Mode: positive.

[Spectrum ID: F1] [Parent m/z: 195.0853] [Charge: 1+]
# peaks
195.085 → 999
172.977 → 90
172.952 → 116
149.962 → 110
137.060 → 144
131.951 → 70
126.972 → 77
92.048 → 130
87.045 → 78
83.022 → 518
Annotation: C6H12N4NaO2+; most likely C6H12N4O2 as [M+Na]+. No structure assigned. Eluted at 0.4 min.
Structure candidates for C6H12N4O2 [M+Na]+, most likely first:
- NC(=O)NC1CCCN1C(N)=O (in silico) (0.13)
- Crotonylidene diurea, CC1CC(NC(N)=O)NC(=O)N1 (0.05)
- 1-(carbamoylamino)but-2-enylurea, CC=CC(NC(N)=O)NC(N)=O (0.04)
- none of these (0.78)
Assigned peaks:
- 87.045: C4H7O2+ (C2H5N4Na lost)
- 92.048: C4H7NNa+ (C2H5N3O2 lost)
- 137.060: C6H7N3O+•
- 195.085: C6H12N4NaO2+ (precursor)

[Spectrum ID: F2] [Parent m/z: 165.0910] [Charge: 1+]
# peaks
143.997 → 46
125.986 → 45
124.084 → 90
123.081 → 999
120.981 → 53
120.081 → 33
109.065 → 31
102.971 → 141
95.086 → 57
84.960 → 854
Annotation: The ion is C10H13O2+. Eluted at 1.4 min.
Assigned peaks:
- 95.086: C7H11+ (C3H2O2 lost)
- 123.081: C8H11O+ (C2H2O lost)

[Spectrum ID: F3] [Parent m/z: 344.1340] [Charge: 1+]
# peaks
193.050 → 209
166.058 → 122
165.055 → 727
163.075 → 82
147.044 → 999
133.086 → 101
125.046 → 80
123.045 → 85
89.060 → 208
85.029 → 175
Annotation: The ion is C15H22NO8+. Class: Organooxygen compounds. Eluted at 2.0 min.
Assigned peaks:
- 85.029: C4H5O2+
- 89.060: C4H9O2+
- 123.045: C7H7O2+
- 133.086: C6H13O3+
- 147.044: C9H7O2+ (C6H15NO6 lost)
- 163.075: C10H11O2+ (C5H11NO6 lost)
- 165.055: C9H9O3+ (C6H13NO5 lost)
- 193.050: C10H9O4+ (C5H13NO4 lost)

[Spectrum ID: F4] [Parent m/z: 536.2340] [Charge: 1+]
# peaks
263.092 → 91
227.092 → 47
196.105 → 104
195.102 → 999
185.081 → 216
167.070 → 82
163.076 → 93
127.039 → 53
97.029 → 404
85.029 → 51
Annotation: C23H38NO13+; most likely C23H34O13 as [M+NH4]+. No structure assigned. Eluted at 2.7 min.
Assigned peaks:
- 85.029: C4H5O2+
- 97.029: C5H5O2+
- 127.039: C6H7O3+
- 163.076: C10H11O2+
- 167.070: C9H11O3+
- 185.081: C9H13O4+
- 195.102: C11H15O3+
- 227.092: C11H15O5+
- 263.092: C14H15O5+

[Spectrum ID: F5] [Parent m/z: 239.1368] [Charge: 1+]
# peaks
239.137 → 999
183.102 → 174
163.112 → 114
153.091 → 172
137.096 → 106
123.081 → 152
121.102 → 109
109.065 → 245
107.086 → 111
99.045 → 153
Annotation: The ion is C10H20N2NaO3+. This ion alone may not settle the call. Eluted at 2.7 min.
Assigned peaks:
- 99.045: C5H7O2+ (C5H13N2NaO lost)
- 107.086: C8H11+ (C2H9N2NaO3 lost)
- 109.065: C7H9O+ (C3H11N2NaO2 lost)
- 121.102: C9H13+ (CH7N2NaO3 lost)
- 123.081: C8H11O+ (C2H9N2NaO2 lost)
- 137.096: C9H13O+ (CH7N2NaO2 lost)
- 153.091: C9H13O2+ (CH7N2NaO lost)
- 183.102: C10H15O3+ (H5N2Na lost)
- 239.137: C10H20N2NaO3+ (precursor)

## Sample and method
Source: Homo sapiens
Mass spectrometer: Q Exactive
Study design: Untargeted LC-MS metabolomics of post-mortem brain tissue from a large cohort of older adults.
Sample metadata: material: brain tissue
Data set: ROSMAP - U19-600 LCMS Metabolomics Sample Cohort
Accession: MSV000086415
